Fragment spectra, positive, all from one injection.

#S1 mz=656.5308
s, > 40 %: 89.059; 656.531 [precursor]
m, 10–40 %: 57.070 [C4H9+]; 73.066 [C4H9O+]; 85.101 [C6H13+]; 133.086; 145.123 [C8H17O2+]; 189.149 [C10H21O3+]; 257.249 [C16H33O2+]; 309.188
w, ≤ 10 %: 59.050 [C3H7O+]; 71.086 [C5H11+]; 83.086; 90.065; 101.096 [C6H13O+]; 102.099; 117.091; 161.118 [C8H17O3+]; 177.112; 190.151; 213.223 [C14H29O+]; 215.069; 219.122; 221.139; 233.171; 259.253; 301.273 [C18H37O3+]; 302.281; 307.176 [C14H27O7+]; 363.785; 371.222; 427.729; 577.225; 612.269; 613.661; 639.510
Interpretation: Likely formula C34H70O10 ([M+NH4]+, ion C34H74NO10+). Likely class: Organooxygen compounds. (p = 0.90). Retention time: 14.2 min.
Structure candidates for C34H70O10 [M+NH4]+, most likely first: CCCCCCCCCCCCOCCOCCOCCOCCOCCOCCOCCOCCOCCOCCCC: 30% | other: 70%

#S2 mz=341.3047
s, > 40 %: 57.070 [C4H9+]; 71.086 [C5H11+]; 83.087 [C6H11+]; 85.102 [C6H13+]; 89.059
m, 10–40 %: 58.073; 67.055 [C5H7+]; 69.070 [C5H9+]; 95.087 [C7H11+]; 110.105; 177.128 [C12H17O+]; 210.140; 211.145; 247.238; 259.125; 287.109; 297.220; 327.202; 341.308 [precursor]
w, ≤ 10 %: 97.100; 123.119; 131.000; 225.165; 263.174; 283.266; 288.284
Interpretation: Ion formula C21H41O3+; adduct and structure open. (p = 1.00). Retention time: 14.4 min.

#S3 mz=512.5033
s, > 40 %: 57.071 [C4H9+]; 88.076; 256.263 [C16H34NO+]; 283.264 [C18H35O2+]
m, 10–40 %: 70.065; 71.084; 93.069; 100.113; 102.091; 228.231; 229.236; 257.267; 284.268; 311.295 [C20H39O2+]
w, ≤ 10 %: 56.050; 60.046; 67.055 [C5H7+]; 83.086 [C6H11+]; 85.101 [C6H13+]; 89.059; 89.079; 106.918; 111.115; 235.975; 244.223; 247.291; 256.967; 276.276; 283.325; 284.217; 284.297; 312.294; 385.221
Interpretation: Ion formula C32H66NO3+; adduct and structure open. Likely class: Fatty Acyls. (p = 0.99). Retention time: 14.2 min.

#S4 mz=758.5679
s, > 40 %: 184.074 [C5H15NO4P+]
m, 10–40 %: 758.571 [precursor]
w, ≤ 10 %: 125.035; 185.075; 186.079; 285.279
Interpretation: Lipid: PC 34:2 (C42H80NO8P, [M+H]+). Retention time: 14.5 min.

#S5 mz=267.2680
s, > 40 %: 55.054 [C4H7+]; 57.070 [C4H9+]; 67.055 [C5H7+]
m, 10–40 %: 53.039 [C4H5+]; 58.074; 65.038 [C5H5+]; 79.055 [C6H7+]; 81.068; 91.054
w, ≤ 10 %: 82.072; 134.079; 171.081
Interpretation: Ion formula C18H35O+; adduct and structure open. (p = 1.00). Retention time: 14.3 min.

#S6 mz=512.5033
s, > 40 %: 256.263 [C16H34NO+]; 283.263 [C18H35O2+]
m, 10–40 %: 57.070 [C4H9+]; 71.085 [C5H11+]; 88.075 [C4H10NO+]; 102.090; 257.267; 311.294 [C20H39O2+]
w, ≤ 10 %: 55.018; 69.069 [C5H9+]; 70.064 [C4H8N+]; 85.100; 86.102; 89.079; 97.099; 99.055; 99.116; 121.102; 123.116; 163.148; 196.204; 227.088; 228.232 [C14H30NO+]; 229.233; 258.265; 274.275 [C16H36NO2+]; 284.265; 312.295; 340.356
Interpretation: Ion formula C32H66NO3+; adduct and structure open. (p = 0.99). Retention time: 14.2 min.

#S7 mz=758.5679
s, > 40 %: 184.074 [C5H15NO4P+]; 758.570 [precursor]
w, ≤ 10 %: 86.097; 89.059; 134.088; 161.118; 185.078; 507.357; 511.230
Interpretation: Level 3: PC 34:2 | C42H80NO8P | [M+H]+. Retention time: 14.2 min.

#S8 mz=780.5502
s, > 40 %: 86.097 [C5H12N+]; 146.982 [C2H5NaO4P+]; 184.073
m, 10–40 %: 67.055 [C5H7+]; 69.071; 71.086 [C5H11+]; 81.070 [C6H9+]; 97.066 [C6H9O+]; 110.103; 125.000; 133.101 [C10H13+]
w, ≤ 10 %: 57.073; 58.075; 64.977; 71.074; 79.056; 83.085 [C6H11+]; 85.100; 93.072; 95.087; 109.100; 121.103; 123.042 [C5H8NaO2+]; 124.868; 175.033; 189.042; 221.949; 358.206; 470.299
Interpretation: Ion formula C42H80NNaO8P+; adduct and structure open. Likely class: Glycerophospholipids. This ion alone may not settle the call. (p = 0.98). Retention time: 14.2 min.

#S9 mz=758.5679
s, > 40 %: 184.073 [C5H15NO4P+]
m, 10–40 %: 60.081 [C3H10N+]; 86.097 [C5H12N+]; 125.000 [C2H6O4P+]
w, ≤ 10 %: 61.085; 81.071; 93.072; 166.060; 185.077
Interpretation: phosphatidylcholine; PC 34:2; C42H80NO8P; [M+H]+. Retention time: 14.5 min.

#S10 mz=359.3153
s, > 40 %: 57.070 [C4H9+]
m, 10–40 %: 55.054 [C4H7+]; 67.054 [C5H7+]
w, ≤ 10 %: 56.057; 57.034 [C3H5O+]; 58.074; 71.085 [C5H11+]; 79.053; 81.070 [C6H9+]; 83.085 [C6H11+]; 95.086 [C7H11+]; 105.071; 110.104; 210.074
Interpretation: Tentative: MG 18:0 (C21H42O4, [M+H]+). Class: monoacylglycerol. Retention time: 14.3 min.

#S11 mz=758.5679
s, > 40 %: 184.073 [C5H15NO4P+]; 758.570 [precursor]
w, ≤ 10 %: 125.001; 185.078; 339.718; 399.234
Interpretation: Fragments are those of a phosphatidylcholine. Mass fits PC 34:2, C42H80NO8P, as [M+H]+. Retention time: 14.6 min.

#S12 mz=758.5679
s, > 40 %: 184.073 [C5H15NO4P+]; 758.570 [precursor]
m, 10–40 %: 185.075
w, ≤ 10 %: 125.000; 133.084; 168.183; 174.126
Interpretation: [M+H]+ of PC 34:2, C42H80NO8P (rule-based lipid annotation). Retention time: 14.2 min.

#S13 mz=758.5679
s, > 40 %: 184.073 [C5H15NO4P+]; 758.571 [precursor]
w, ≤ 10 %: 133.086; 185.075; 393.287
Interpretation: Lipid: PC 34:2 (C42H80NO8P, [M+H]+). Retention time: 14.6 min.

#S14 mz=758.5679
s, > 40 %: 86.096 [C5H12N+]; 184.073 [C9H12O4+•]
m, 10–40 %: 60.081 [C3H10N+]; 124.999 [C2H6O4P+]
w, ≤ 10 %: 57.070; 61.085; 81.070; 82.073; 104.106; 161.094; 166.062; 185.075; 186.076
Interpretation: phosphatidylcholine; PC 34:2; C42H80NO8P; [M+H]+. Retention time: 14.2 min.

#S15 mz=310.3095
s, > 40 %: 55.054 [C4H7+]; 69.070 [C5H9+]
m, 10–40 %: 55.018 [C3H3O+]; 57.070 [C4H9+]; 59.035; 81.067; 84.081 [C5H10N+]; 156.080; 167.086; 192.089
w, ≤ 10 %: 152.060; 153.069; 157.101; 196.083; 197.085
Interpretation: Ion formula C20H40NO+; adduct and structure open. (p = 0.94). Retention time: 14.3 min.

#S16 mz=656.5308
s, > 40 %: 656.531 [precursor]
m, 10–40 %: 71.086 [C5H11+]; 73.065 [C4H9O+]; 89.059; 145.121; 189.149 [C10H21O3+]; 639.503
w, ≤ 10 %: 55.054 [C4H7+]; 57.070 [C4H9+]; 59.049 [C3H7O+]; 84.089; 85.100; 87.043; 90.062; 101.096 [C6H13O+]; 102.097; 113.132 [C8H17+]; 117.091 [C6H13O2+]; 125.131; 133.084; 134.092; 161.117 [C8H17O3+]; 162.120; 169.192; 177.111; 213.219; 233.170; 257.245; 258.250; 270.284; 301.278 [C21H35N+•]; 309.190 [C14H29O7+]; 339.239 [C16H35O7+]; 371.225; 427.290 [C20H43O9+]; 451.360
Interpretation: Ion formula C34H74NO10+; adduct and structure open. (p = 0.94). Retention time: 14.3 min.

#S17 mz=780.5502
s, > 40 %: 86.096 [C5H12N+]; 184.073
m, 10–40 %: 67.055 [C5H7+]; 69.069 [C5H9+]; 124.998; 146.982 [C2H5NaO4P+]
w, ≤ 10 %: 60.080; 71.071; 71.084; 81.070; 93.070 [C7H9+]; 98.983; 110.106; 119.084; 121.099; 123.115; 125.097; 457.805
Interpretation: Ion formula C42H80NNaO8P+; adduct and structure open. Likely class: Glycerophospholipids. This ion alone may not settle the call. (p = 0.98). Retention time: 14.2 min.

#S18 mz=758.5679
s, > 40 %: 184.074 [C5H15NO4P+]
m, 10–40 %: 758.573 [precursor]
w, ≤ 10 %: 185.076; 186.081
Interpretation: phosphatidylcholine; PC 34:2; C42H80NO8P; [M+H]+. Retention time: 14.5 min.

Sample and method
Species: Tolypocladium inflatum
Acquired on: 6545 Q-TOF LC/MS
Preparation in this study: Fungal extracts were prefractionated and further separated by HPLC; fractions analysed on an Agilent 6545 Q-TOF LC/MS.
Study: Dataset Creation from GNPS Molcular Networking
